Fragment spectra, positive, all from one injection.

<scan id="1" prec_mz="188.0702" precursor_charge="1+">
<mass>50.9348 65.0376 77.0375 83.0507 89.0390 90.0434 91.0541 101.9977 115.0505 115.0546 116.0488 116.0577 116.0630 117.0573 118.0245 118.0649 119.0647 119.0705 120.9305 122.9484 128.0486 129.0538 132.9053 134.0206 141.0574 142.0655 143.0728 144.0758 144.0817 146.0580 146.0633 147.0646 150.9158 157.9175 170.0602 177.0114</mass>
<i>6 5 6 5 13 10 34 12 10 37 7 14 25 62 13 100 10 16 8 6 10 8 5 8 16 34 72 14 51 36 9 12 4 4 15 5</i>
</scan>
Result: Composition C11H10NO2+; not identified further. Observed at 103 s. Collision energy 15.
Annotated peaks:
  170.0602 C11H8NO+ (loss of H2O)
  144.0817 C10H10N+ (loss of CO2)
  143.0728 C10H9N+•
  142.0655 C10H8N+ (loss of CH2O2)
  141.0574 C10H7N+•
  128.0486 C9H6N+ (loss of C2H4O2)
  118.0649 C8H8N+ (loss of C3H2O2)
  117.0573 C8H7N+•
  116.0630 C9H8+•
  116.0488 C8H6N+ (loss of C3H4O2)
  115.0546 C9H7+ (loss of C2H3NO2)
  91.0541 C7H7+ (loss of C4H3NO2)
  89.0390 C7H5+ (loss of C4H5NO2)
  65.0376 C5H5+

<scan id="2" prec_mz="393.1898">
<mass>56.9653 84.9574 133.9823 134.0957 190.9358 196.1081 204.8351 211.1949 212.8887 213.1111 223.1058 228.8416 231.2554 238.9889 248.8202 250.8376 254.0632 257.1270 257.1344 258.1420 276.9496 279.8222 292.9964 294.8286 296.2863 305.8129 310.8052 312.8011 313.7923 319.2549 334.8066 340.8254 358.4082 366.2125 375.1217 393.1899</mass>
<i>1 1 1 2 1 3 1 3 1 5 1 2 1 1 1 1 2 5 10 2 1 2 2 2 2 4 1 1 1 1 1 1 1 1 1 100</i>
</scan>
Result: No annotation. Observed at 198 s. Collision energy 15.

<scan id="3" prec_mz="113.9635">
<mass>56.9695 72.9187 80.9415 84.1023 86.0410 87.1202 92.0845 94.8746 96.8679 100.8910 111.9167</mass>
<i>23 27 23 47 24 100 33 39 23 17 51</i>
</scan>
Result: Not annotated. Observed at 217 s. Collision energy 15.

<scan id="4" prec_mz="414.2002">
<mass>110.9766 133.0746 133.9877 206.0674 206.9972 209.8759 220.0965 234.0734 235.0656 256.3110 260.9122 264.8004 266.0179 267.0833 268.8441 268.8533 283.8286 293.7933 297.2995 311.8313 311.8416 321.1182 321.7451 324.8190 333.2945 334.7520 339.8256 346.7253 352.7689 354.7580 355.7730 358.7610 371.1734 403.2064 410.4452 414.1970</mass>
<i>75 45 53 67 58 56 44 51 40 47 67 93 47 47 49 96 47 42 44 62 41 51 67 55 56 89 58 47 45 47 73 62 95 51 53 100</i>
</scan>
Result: Not annotated. Observed at 282 s. Collision energy 15.

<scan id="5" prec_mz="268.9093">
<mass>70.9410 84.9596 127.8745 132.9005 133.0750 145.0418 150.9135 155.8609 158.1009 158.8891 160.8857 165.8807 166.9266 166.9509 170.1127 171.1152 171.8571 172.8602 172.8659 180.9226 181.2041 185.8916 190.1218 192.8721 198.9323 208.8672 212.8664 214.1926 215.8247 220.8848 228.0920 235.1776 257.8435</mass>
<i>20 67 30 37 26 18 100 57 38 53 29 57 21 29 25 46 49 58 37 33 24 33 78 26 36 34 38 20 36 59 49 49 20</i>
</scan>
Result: Unknown. Observed at 327 s. Collision energy 15.

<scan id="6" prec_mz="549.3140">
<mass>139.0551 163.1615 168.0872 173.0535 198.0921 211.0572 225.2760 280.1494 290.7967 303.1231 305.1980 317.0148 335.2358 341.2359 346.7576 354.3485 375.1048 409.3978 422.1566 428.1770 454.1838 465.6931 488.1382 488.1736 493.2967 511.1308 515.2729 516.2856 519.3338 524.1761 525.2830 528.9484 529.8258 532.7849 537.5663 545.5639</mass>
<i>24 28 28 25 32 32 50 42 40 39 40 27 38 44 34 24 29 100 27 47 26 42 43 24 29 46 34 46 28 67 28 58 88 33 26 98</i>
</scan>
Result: Unknown. Observed at 381 s. Collision energy 15.

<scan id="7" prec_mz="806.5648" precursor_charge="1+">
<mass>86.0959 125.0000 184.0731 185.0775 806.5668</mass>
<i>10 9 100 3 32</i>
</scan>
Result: [M+H]+ of PC 38:6, C46H80NO8P. Observed at 382 s. Collision energy 15.
Annotated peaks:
  806.5668 precursor
  184.0731 C5H15NO4P+
  125.0000 C2H6O4P+
  86.0959 C5H12N+

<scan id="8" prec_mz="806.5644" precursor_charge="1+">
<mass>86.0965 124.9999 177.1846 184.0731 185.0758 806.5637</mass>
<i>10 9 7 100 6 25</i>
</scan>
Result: Fragments are those of a phosphatidylcholine. Mass fits PC 38:6, C46H80NO8P, as [M+H]+. Observed at 388 s. Collision energy 15.
Annotated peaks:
  806.5637 precursor
  184.0731 C5H15NO4P+
  124.9999 C2H6O4P+
  86.0965 C5H12N+

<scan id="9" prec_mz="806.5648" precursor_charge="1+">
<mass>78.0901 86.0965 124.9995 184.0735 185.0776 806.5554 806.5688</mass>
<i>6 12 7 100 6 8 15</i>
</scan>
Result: [M+H]+ of PC 38:6, C46H80NO8P (rule-based lipid annotation). Observed at 406 s. Collision energy 15.
Annotated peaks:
  806.5688 precursor
  184.0735 C5H15NO4P+
  124.9995 C2H6O4P+
  86.0965 C5H12N+

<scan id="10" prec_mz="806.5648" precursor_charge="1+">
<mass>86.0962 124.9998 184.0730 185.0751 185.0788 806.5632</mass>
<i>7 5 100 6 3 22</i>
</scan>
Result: phosphatidylcholine; PC 38:6; C46H80NO8P; [M+H]+. Observed at 413 s. Collision energy 15.
Annotated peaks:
  806.5632 precursor
  184.0730 C5H15NO4P+
  124.9998 C2H6O4P+
  86.0962 C5H12N+

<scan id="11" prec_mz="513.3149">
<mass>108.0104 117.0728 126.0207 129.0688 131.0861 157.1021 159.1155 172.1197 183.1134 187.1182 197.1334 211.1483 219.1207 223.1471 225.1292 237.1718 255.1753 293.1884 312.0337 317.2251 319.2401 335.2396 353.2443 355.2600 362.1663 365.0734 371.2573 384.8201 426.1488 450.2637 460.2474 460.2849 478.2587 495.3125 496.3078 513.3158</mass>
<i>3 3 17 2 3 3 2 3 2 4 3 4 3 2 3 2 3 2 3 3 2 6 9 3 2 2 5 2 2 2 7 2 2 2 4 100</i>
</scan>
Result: No annotation. Observed at 414 s. Collision energy 15.

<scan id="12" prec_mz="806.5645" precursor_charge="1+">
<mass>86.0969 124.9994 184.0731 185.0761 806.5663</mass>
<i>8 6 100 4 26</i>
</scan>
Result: PC 38:6, C46H80NO8P, [M+H]+; phosphatidylcholine by its class-specific fragments. Observed at 423 s. Collision energy 15.
Annotated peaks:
  806.5663 precursor
  184.0731 C5H15NO4P+
  124.9994 C2H6O4P+
  86.0969 C5H12N+

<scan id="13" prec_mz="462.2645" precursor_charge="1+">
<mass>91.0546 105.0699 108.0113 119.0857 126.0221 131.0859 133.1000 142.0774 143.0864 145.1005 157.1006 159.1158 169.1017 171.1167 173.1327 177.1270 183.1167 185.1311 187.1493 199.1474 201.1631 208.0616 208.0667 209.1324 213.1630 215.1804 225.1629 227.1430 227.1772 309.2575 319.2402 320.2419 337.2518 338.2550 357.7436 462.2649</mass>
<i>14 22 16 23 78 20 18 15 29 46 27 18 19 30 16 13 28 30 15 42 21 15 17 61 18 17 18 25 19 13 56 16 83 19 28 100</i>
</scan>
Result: Level 3: related to FA 18:3 amide of taurine, with +C6H4 (+76.0313 Da). Likely C26H39NO4S, observed as [M+H]+. The formula is firmer than the structure. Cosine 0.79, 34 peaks. Observed at 430 s. Collision energy 15.
Annotated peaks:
  462.2649 precursor
  337.2518 C24H33O+
  309.2575 C23H33+
  227.1430 C16H19O+
  225.1629 C17H21+
  209.1324 C16H17+
  201.1631 C15H21+
  199.1474 C15H19+
  183.1167 C14H15+
  177.1270 C12H17O+
  173.1327 C13H17+
  171.1167 C13H15+
  169.1017 C13H13+
  157.1006 C12H13+
  145.1005 C11H13+
  131.0859 C10H11+
  126.0221 C2H8NO3S+
  119.0857 C9H11+
  108.0113 C2H6NO2S+
  105.0699 C8H9+
  91.0546 C7H7+

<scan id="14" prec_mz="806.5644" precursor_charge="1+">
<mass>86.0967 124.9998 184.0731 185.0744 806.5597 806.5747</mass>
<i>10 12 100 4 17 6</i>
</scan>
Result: Lipid: PC 38:6 (C46H80NO8P, [M+H]+). Observed at 465 s. Collision energy 15.
Annotated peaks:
  806.5747 precursor
  806.5597 precursor
  184.0731 C5H15NO4P+
  124.9998 C2H6O4P+
  86.0967 C5H12N+

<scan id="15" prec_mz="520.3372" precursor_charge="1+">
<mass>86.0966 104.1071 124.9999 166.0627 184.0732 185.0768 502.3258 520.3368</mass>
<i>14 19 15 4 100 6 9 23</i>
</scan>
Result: Level 3: LPC 18:2 | C26H50NO7P | [M+H]+. Observed at 518 s. Collision energy 15.
Annotated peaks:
  520.3368 precursor
  184.0732 C5H15NO4P+
  166.0627 C5H13NO3P+
  124.9999 C2H6O4P+
  104.1071 C5H14NO+
  86.0966 C5H12N+

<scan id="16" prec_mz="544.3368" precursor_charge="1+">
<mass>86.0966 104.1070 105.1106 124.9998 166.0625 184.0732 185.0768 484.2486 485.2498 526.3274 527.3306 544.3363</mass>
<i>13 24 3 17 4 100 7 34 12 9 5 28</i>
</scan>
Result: Level 3: LPC 20:4 | C28H50NO7P | [M+H]+. The chain is known only by its carbons and double bonds. Observed at 519 s. Collision energy 15.
Annotated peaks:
  544.3363 precursor
  526.3274 C28H49NO6P+ (loss of H2O)
  184.0732 C5H15NO4P+
  166.0625 C5H13NO3P+
  124.9998 C2H6O4P+
  104.1070 C5H14NO+
  86.0966 C5H12N+

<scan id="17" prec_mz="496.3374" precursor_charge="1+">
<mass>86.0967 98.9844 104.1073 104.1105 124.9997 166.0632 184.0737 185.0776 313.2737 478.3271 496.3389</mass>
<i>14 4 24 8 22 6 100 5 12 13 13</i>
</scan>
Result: Level 3: LPC 16:0 | C24H50NO7P | [M+H]+. Observed at 533 s. Collision energy 15.
Annotated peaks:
  496.3389 precursor
  313.2737 C19H37O3+
  184.0737 C5H15NO4P+
  166.0632 C5H13NO3P+
  124.9997 C2H6O4P+
  104.1073 C5H14NO+
  86.0967 C5H12N+

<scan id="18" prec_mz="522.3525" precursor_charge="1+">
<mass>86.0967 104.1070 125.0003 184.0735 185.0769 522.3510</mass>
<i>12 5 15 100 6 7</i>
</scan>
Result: [M+H]+ of LPC 18:1, C26H52NO7P (rule-based lipid annotation). Observed at 540 s. Collision energy 15.
Annotated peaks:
  522.3510 precursor
  184.0735 C5H15NO4P+
  125.0003 C2H6O4P+
  104.1070 C5H14NO+
  86.0967 C5H12N+

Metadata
Acquired on: Waters SYNAPT G2-S
